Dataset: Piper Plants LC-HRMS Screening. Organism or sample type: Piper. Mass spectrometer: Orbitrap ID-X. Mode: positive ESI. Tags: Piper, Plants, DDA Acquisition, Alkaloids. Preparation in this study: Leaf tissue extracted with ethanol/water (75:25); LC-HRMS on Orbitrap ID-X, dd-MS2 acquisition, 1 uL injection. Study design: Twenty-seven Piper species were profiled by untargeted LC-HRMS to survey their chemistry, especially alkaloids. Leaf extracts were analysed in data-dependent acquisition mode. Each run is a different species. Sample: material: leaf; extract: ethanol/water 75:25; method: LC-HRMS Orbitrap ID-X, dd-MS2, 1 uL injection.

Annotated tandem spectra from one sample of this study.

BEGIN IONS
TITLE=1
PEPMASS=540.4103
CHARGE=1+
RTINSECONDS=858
87.0437 32 C4H7O2+
89.0594 100 C4H9O2+
103.0387 89 C4H7O3+
121.0852 4 C5H13O3+
131.0699 11 C6H11O3+
133.0859 56 C6H13O3+
147.0649 7 C6H11O4+
175.0967 5 C8H15O4+
177.1130 5
285.9899 4
296.3324 8
388.8711 4
527.0931 5
END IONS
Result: Likely formula C27H54O9 ([M+NH4]+, ion C27H58NO9+). Class: Carboxylic acids and derivatives.
Candidates for C27H54O9 [M+NH4]+, with the chance of each: CCCCCCCCCCCCCOCCOCCOCCOCCOCCOCCOCC(=O)O: 27%; CCCCCCCCCCCCCOC(=O)COCCOCCOCCOCCOCCOCCO (in silico): 3%; none of these: 70%

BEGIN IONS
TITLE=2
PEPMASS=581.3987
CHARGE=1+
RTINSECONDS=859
81.0696 24 C6H9+
93.0697 33 C7H9+
95.0851 13 C7H11+
105.0697 17 C8H9+
107.0854 23 C8H11+
109.1010 16 C8H13+
119.0853 31 C9H11+
121.1010 68 C9H13+
131.0854 16 C10H11+
133.1013 22 C10H13+
145.1012 34 C11H13+
149.0961 15 C10H13O+
157.1011 23 C12H13+
161.0596 18 C10H9O2+
161.1321 13 C12H17+
167.1068 100 C10H15O2+
171.1167 18 C13H15+
189.1272 14 C13H17O+
END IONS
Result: Ion formula probably C40H53O3+.

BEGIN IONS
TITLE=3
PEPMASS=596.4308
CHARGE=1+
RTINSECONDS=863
165.0180 22 C8H5O4+
167.0336 10 C8H7O4+
183.0286 33 C8H7O5+
269.0805 100 C16H13O4+
431.3149 18 C27H43O4+
END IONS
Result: Level 4: C37H58NO5+.

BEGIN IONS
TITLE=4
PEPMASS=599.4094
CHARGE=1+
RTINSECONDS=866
93.0696 36 C7H9+
95.0853 32 C7H11+
107.0853 47 C8H11+
119.0852 45 C9H11+
121.1010 73 C9H13+
133.1010 32 C10H13+
143.0856 31 C11H11+
145.1012 35 C11H13+
147.0804 28 C10H11O+
151.0751 33 C9H11O2+
157.1010 41 C12H13+
165.0910 100 C10H13O2+
167.1068 50 C10H15O2+
171.1169 36 C13H15+
197.1326 31 C15H17+
203.1433 42 C14H19O+
221.1542 72 C14H21O2+
233.1541 82 C15H21O2+
END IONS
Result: Ion formula probably C40H55O4+.

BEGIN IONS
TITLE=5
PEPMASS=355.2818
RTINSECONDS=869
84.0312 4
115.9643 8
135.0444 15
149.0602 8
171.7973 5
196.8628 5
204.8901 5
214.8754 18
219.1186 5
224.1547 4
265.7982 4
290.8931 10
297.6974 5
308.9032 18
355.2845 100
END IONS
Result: No confident match or formula.

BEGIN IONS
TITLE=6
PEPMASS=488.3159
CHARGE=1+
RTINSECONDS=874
81.0697 5 C6H9+
121.0646 17 C8H9O+
121.1010 14 C9H13+
147.0440 100 C9H7O2+
149.1324 6 C11H17+
205.1953 4 C15H25+
284.1289 14
END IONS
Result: Composition C32H42NO3+; not identified further. Class: Prenol lipids.

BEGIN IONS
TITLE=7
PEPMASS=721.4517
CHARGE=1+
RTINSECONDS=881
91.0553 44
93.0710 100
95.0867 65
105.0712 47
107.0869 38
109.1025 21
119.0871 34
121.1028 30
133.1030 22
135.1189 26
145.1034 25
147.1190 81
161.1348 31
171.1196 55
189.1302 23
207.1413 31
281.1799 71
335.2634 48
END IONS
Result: No annotation.

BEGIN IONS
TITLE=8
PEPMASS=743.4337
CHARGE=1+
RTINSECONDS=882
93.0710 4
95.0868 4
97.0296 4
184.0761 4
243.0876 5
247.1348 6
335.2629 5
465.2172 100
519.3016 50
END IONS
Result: Unknown.
